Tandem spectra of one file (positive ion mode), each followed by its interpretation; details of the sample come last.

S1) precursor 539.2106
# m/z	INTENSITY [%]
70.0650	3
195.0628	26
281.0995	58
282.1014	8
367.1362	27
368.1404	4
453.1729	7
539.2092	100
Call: Ion formula C24H36NaO12+; adduct and structure open. Confidence 1.00. It comes off at 622 s.
Fragment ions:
195.0628: C8H12NaO4+
281.0995: C12H18NaO6+
367.1362: C16H24NaO8+
453.1729: C20H30NaO10+ loss of C4H6O2
539.2092: C24H36NaO12+ precursor

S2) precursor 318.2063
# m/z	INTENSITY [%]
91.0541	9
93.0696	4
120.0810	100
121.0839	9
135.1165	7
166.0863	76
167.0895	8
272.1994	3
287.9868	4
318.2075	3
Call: Ion formula C19H28NO3+; adduct and structure open. Confidence 1.00. It comes off at 632 s.
Fragment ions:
91.0541: C7H7+
135.1165: C10H15+
166.0863: C9H12NO2+
318.2075: C19H28NO3+ precursor

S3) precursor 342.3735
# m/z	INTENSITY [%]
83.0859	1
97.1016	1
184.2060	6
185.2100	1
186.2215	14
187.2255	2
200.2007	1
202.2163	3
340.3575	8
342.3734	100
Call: Ion C22H48NO+, likely [M]+ of C22H48NO; structure open. Confidence 0.93. It comes off at 647 s.
Structure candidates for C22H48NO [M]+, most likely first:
0.22 CCCCCCCCCC[N+](C)(C)CCCCCCCCCCO (in silico)
0.78 none of these
Fragment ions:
83.0859: C6H11+
97.1016: C7H13+
184.2060: C12H26N+
186.2215: C12H28N+
200.2007: C12H26NO+
202.2163: C12H28NO+
342.3734: C22H48NO+ precursor

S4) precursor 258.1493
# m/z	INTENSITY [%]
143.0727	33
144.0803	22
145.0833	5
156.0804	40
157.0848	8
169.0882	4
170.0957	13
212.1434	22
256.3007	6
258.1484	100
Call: Ion C16H20NO2+, likely [M+H]+ of C16H19NO2; structure open. Class: Carboxylic acids and derivatives. Confidence 0.98. It comes off at 644 s.
Structure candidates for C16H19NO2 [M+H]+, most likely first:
0.15 4-methyl-2-(naphthalen-2-ylamino)pentanoic acid, CC(C)CC(Nc1ccc2ccccc2c1)C(=O)O
0.85 none of these
Fragment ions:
143.0727: C10H9N+•
144.0803: C10H10N+
156.0804: C11H10N+
169.0882: C12H11N+•
170.0957: C12H12N+ loss of C4H8O2
212.1434: C15H18N+ loss of CH2O2
258.1484: C16H20NO2+ precursor

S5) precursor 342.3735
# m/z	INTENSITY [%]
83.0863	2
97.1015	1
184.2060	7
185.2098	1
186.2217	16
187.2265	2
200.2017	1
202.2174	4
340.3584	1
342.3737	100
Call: Ion C22H48NO+, likely [M]+ of C22H48NO; structure open. Confidence 0.91. It comes off at 645 s.
Structure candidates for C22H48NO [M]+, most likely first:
0.21 CCCCCCCCCC[N+](C)(C)CCCCCCCCCCO (in silico)
0.79 none of these
Fragment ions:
83.0863: C6H11+
97.1015: C7H13+
184.2060: C12H26N+
186.2217: C12H28N+
200.2017: C12H26NO+
342.3737: C22H48NO+ precursor

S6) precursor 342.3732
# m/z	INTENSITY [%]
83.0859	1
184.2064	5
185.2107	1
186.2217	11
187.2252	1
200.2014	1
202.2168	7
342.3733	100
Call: Ion formula C22H48NO+; adduct and structure open. Confidence 1.00. It comes off at 631 s.
Fragment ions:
83.0859: C6H11+
184.2064: C12H26N+
186.2217: C12H28N+
200.2014: C12H26NO+
202.2168: C12H28NO+
342.3733: C22H48NO+ precursor

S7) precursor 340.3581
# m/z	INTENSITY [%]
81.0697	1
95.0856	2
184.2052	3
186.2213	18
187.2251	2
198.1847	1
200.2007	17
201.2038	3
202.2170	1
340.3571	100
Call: Ion C22H46NO+, likely [M]+ of C22H46NO; structure open. Confidence 0.95. It comes off at 649 s.
Structure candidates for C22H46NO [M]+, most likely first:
0.21 CCCCCCCCCC[N+](C)(C)CCCCCCCCC(C)=O (in silico)
0.79 none of these
Fragment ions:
81.0697: C6H9+
95.0856: C7H11+
184.2052: C12H26N+
186.2213: C12H28N+
198.1847: C12H24NO+
200.2007: C12H26NO+
202.2170: C12H28NO+
340.3571: C22H46NO+ precursor

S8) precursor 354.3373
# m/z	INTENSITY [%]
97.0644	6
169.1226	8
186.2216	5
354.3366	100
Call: Ion formula C22H44NO2+; adduct and structure open. Confidence 0.98. It comes off at 641 s.
Structure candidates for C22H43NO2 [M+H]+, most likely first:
0.28 N-dodecyl-10-oxodecanamide, CCCCCCCCCCCCNC(=O)CCCCCCCCC=O
0.06 9-(dihexylamino)-2-methylidenenonanoic acid, C=C(CCCCCCCN(CCCCCC)CCCCCC)C(=O)O
0.66 none of these
Fragment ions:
97.0644: C6H9O+
169.1226: C10H17O2+
186.2216: C12H28N+
354.3366: C22H44NO2+ precursor

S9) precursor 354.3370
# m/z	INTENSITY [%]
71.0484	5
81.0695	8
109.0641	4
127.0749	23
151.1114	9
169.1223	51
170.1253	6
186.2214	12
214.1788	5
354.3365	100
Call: Tentative composition C22H44NO2+. Confidence 0.81. It comes off at 614 s.
Fragment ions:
71.0484: C4H7O+
81.0695: C6H9+
109.0641: C7H9O+
127.0749: C7H11O2+
151.1114: C10H15O+
169.1223: C10H17O2+
186.2214: C12H28N+
354.3365: C22H44NO2+ precursor

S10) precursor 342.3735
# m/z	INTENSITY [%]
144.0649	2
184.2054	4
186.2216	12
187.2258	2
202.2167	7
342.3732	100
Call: Ion C22H48NO+, likely [M]+ of C22H48NO; structure open. Confidence 0.92. It comes off at 630 s.
Structure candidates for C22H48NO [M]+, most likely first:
0.21 CCCCCCCCCC[N+](C)(C)CCCCCCCCCCO (in silico)
0.79 none of these
Fragment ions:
184.2054: C12H26N+
186.2216: C12H28N+
202.2167: C12H28NO+
342.3732: C22H48NO+ precursor

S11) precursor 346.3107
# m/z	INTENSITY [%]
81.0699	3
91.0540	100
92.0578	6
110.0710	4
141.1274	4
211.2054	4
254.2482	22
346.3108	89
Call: Ion C23H40NO+, likely [M]+ of C23H40NO; structure open. Class: Benzene and substituted derivatives. Confidence 0.89. It comes off at 630 s.
Structure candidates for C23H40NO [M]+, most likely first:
0.06 CC(=O)CCCCCCCCCCCC[N+](C)(C)Cc1ccccc1
0.04 CCCCCCCCCCCC(=O)CC[N+](C)(C)Cc1ccccc1 (in silico)
0.03 CCCCCCCCC(=O)CCCCC[N+](C)(C)Cc1ccccc1 (in silico)
0.87 none of these
Fragment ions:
91.0540: C7H7+
211.2054: C14H27O+
254.2482: C16H32NO+ loss of C7H8
346.3108: C23H40NO+ precursor

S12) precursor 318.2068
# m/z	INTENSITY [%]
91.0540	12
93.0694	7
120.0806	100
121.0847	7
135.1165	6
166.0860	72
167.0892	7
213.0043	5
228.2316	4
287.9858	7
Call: Ion formula C19H28NO3+; adduct and structure open. Class: Carboxylic acids and derivatives. Confidence 1.00. It comes off at 634 s.
Fragment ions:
91.0540: C7H7+
93.0694: C7H9+
135.1165: C10H15+
166.0860: C9H12NO2+

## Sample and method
Source: Burkholderia
Acquired on: impact
Sample metadata: genotype: hmgA variant; strain: Burkholderia cenocepacia K56-2; extract: solid-phase extraction; medium: LB
Project: Burkholderia trimethoprim LB
